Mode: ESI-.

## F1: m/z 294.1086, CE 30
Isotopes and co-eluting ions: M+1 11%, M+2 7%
S (above 33% of base peak): m/z 96.0075 [C4H2NO2-],294.1089 [C13H16N3O5- precursor],114.0180 [C4H4NO3-],179.0809 [C9H11N2O2-]
M (8-33%): m/z 276.0977 [C13H14N3O4- (H2O lost)],71.0234 [C2H3N2O-],70.0282 [C3H4NO-],73.0390 [C2H5N2O-]
W (below 8%): m/z 107.0483 [C7H7O-],162.0543 [C9H8NO2-],131.0437,201.0940,77.0898
ID: Composition C13H16N3O5-; not identified further. Class: Carboxylic acids and derivatives. Confidence 1.00. It comes off at 8.8 min.

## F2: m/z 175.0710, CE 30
S (above 33% of base peak): m/z 145.0602 [C5H9N2O3- (CH2O lost)],131.0448 [C4H7N2O3- (C2H4O lost)],88.0388 [C3H6NO2- (C3H5NO2 lost)],74.0231 [C2H4NO2-]
M (8-33%): m/z 175.0717 [C6H11N2O4- precursor],87.0547 [C3H7N2O- (C3H4O3 lost)],57.0330 [C3H5O-],87.0436 [C4H7O2- (C2H4N2O2 lost)],85.0278 [C4H5O2- (C2H6N2O2 lost)],131.0336 [C5H7O4- (CH4N2 lost)],101.0228 [C4H5O3- (C2H6N2O lost)],113.0228 [C5H5O3- (CH6N2O lost)],146.9599,101.0706 [C4H9N2O- (C2H2O3 lost)]
W (below 8%): m/z 69.0332 [C4H5O-],132.0845
ID: Ion C6H11N2O4-, likely [M-H]- of C6H12N2O4; structure open. Class: Carboxylic acids and derivatives. Confidence 0.96. It comes off at 8.9 min.
Candidates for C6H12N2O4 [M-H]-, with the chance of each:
  H-Thr-Gly-OH, CC(O)C(N)C(=O)NCC(=O)O, p=0.43
  H-ser-ala-oh, CC(NC(=O)C(N)CO)C(=O)O, p=0.07
  Glycyl-dl-threonine, CC(O)C(NC(=O)CN)C(=O)O, p=0.06
  something else, p=0.44

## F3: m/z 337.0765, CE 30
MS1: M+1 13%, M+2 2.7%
S (above 33% of base peak): m/z 337.0764 [C12H17O11- precursor]
M (8-33%): m/z 75.0072 [C2H3O3-],113.0228 [C5H5O3-],161.0439 [C6H9O5-],71.0123 [C3H3O2-],85.0279 [C4H5O2-],59.0123 [C2H3O2-]
W (below 8%): m/z 87.0072 [C3H3O3-],72.9915 [C2HO3-],99.0073 [C4H3O3-],89.0227 [C3H5O3-],143.0334 [C6H7O4-],117.0175 [C4H5O4-],97.0277 [C5H5O2-],193.0339 [C6H9O7-],175.0232 [C6H7O6-],125.0230 [C6H5O3-],275.0771
ID: Ion C12H17O11-, likely [M-H]- of C12H18O11; structure open. Class: Organooxygen compounds. Confidence 0.96. It comes off at 8.9 min.

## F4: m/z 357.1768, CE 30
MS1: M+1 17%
S (above 33% of base peak): m/z 313.1510 [C13H21N4O5- (C2H4O lost)],171.0761 [C7H11N2O3-],357.1777 [C15H25N4O6- precursor]
M (8-33%): m/z 127.0864 [C6H11N2O-],158.0919 [C6H12N3O2-],141.0652 [C6H9N2O2-],114.0545 [C5H8NO2-]
W (below 8%): m/z 87.0546 [C3H7N2O-],74.0233 [C2H4NO2-],159.0760,153.1030,172.1080,88.0388
ID: Ion C15H25N4O6-, likely [M-H]- of C15H26N4O6; structure open. Confidence 0.97. It comes off at 8.8 min.

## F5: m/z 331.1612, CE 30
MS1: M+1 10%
S (above 33% of base peak): m/z 301.1502 [C12H21N4O5- (CH2O lost)],331.1616 [C13H23N4O6- precursor],74.0231 [C2H4NO2-]
M (8-33%): m/z 104.0338 [C3H6NO3-],182.1288 [C9H16N3O-],129.1022 [C6H13N2O-],269.1617,139.0870 [C7H11N2O-]
W (below 8%): m/z 127.0498 [C5H7N2O2-],226.1180 [C10H16N3O3-],244.1296,186.1245,144.0774,204.0613 [C6H10N3O5-],141.1021 [C7H13N2O-],95.0364
ID: Ion C13H23N4O6-, likely [M-H]- of C13H24N4O6; structure open. Class: Polypeptides. Confidence 0.96. It comes off at 8.8 min.
Candidates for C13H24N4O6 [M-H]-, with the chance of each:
  Gln-Val-Ser, CC(C)C(NC(=O)C(N)CCC(N)=O)C(=O)NC(CO)C(=O)O, p=0.15
  something else, p=0.85

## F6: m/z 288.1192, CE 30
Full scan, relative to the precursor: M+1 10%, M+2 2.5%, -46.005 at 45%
S (above 33% of base peak): m/z 253.0821 [C11H13N2O5- (H2O + NH3 lost)]
M (8-33%): m/z 270.1087 [C11H16N3O5- (H2O lost)],209.0922 [C10H13N2O3- (CH5NO3 lost)],288.1199 [C11H18N3O6- precursor],165.1020 [C9H13N2O-],152.0704 [C8H10NO2-],155.0807 [C7H11N2O2-],173.0908 [C7H13N2O3-]
W (below 8%): m/z 74.0232 [C2H4NO2-],191.0821,82.0282,180.0660
ID: Composition C11H18N3O6-; not identified further. Class: Polypeptides. Confidence 1.00. It comes off at 8.8 min.

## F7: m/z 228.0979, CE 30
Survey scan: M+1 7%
S (above 33% of base peak): m/z 114.0545 [C5H8NO2-],113.0341 [C4H5N2O2-]
M (8-33%): m/z 228.0975 [C9H14N3O4- precursor],58.0283 [C2H4NO-],71.0234 [C2H3N2O-]
ID: Composition C9H14N3O4-; not identified further. Class: Carboxylic acids and derivatives. Confidence 1.00. It comes off at 8.8 min.

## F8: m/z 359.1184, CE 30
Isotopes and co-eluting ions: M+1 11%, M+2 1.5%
S (above 33% of base peak): m/z 179.0547 [C6H11O6-]
M (8-33%): m/z 197.2295,317.1604,161.0436 [C6H9O5-]
W (below 8%): m/z 304.2204,144.1132,76.0470,105.9180
ID: Composition C12H23O12-; not identified further. This ion alone may not settle the call. Confidence 0.94. It comes off at 8.9 min.

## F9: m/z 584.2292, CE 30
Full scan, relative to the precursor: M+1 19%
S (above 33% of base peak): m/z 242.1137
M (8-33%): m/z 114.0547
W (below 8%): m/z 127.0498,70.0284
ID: Unassigned. It comes off at 8.7 min.

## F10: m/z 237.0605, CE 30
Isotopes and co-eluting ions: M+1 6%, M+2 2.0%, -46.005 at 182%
S (above 33% of base peak): m/z 237.0605 [C8H13O8- precursor],75.0072 [C2H3O3-]
M (8-33%): m/z 59.0123 [C2H3O2-],71.0122 [C3H3O2-],101.0228 [C4H5O3-],89.0231 [C3H5O3-]
W (below 8%): m/z 107.0523,113.0228 [C5H5O3-],120.9949,161.0438 [C6H9O5- (C2H4O3 lost)],115.0021 [C4H3O4-],179.0542 [C6H11O6- (C2H2O2 lost)],87.0071 [C3H3O3-],119.0331 [C4H7O4-],117.0181 [C4H5O4-],85.0278 [C4H5O2-],116.0342,73.0277
ID: Composition C8H13O8-; not identified further. Confidence 1.00. It comes off at 8.8 min.

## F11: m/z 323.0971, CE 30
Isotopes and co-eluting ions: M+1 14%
S (above 33% of base peak): m/z 323.0974 [C12H19O10- precursor],87.0071 [C3H3O3-]
M (8-33%): m/z 59.0124 [C2H3O2-],89.0228 [C3H5O3-],173.0445 [C7H9O5-],71.0123 [C3H3O2-]
W (below 8%): m/z 143.0335 [C6H7O4-],191.0551 [C7H11O6-],101.0229 [C4H5O3-],111.0437 [C6H7O2-],93.0328 [C6H5O-],99.0436 [C5H7O2-],113.0234 [C5H5O3-],151.0750 [C9H11O2-],235.0794 [C9H15O7- (C3H4O3 lost)],305.0857 [C12H17O9- (H2O lost)],149.1495,105.0309
ID: Composition C12H19O10-; not identified further. Confidence 1.00. It comes off at 8.9 min.

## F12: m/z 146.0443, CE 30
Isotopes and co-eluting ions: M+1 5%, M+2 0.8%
S (above 33% of base peak): m/z 102.0544 [C4H8NO2- (CO2 lost)],128.0338 [C5H6NO3- (H2O lost)]
M (8-33%): m/z 146.0442 [C5H8NO4- precursor]
ID: Best structure, with high confidence: glutamic acid, NC(CCC(=O)O)C(=O)O (C5H9NO4, [M-H]-). Class: Carboxylic acids and derivatives. Confidence 0.96. It comes off at 8.9 min.
Candidates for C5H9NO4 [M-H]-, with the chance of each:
  glutamic acid, NC(CCC(=O)O)C(=O)O, p=0.96
  something else, p=0.04

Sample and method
Source: Homo sapiens
Mass spectrometer: Thermo Q Exactive Plus Orbitrap
Preparation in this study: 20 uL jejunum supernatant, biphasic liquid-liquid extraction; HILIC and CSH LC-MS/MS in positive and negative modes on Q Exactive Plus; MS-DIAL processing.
Material: jejunum lumen supernatant
Time: time point 13
Method: HILIC, negative mode
Sample: factor: Time point 13
Data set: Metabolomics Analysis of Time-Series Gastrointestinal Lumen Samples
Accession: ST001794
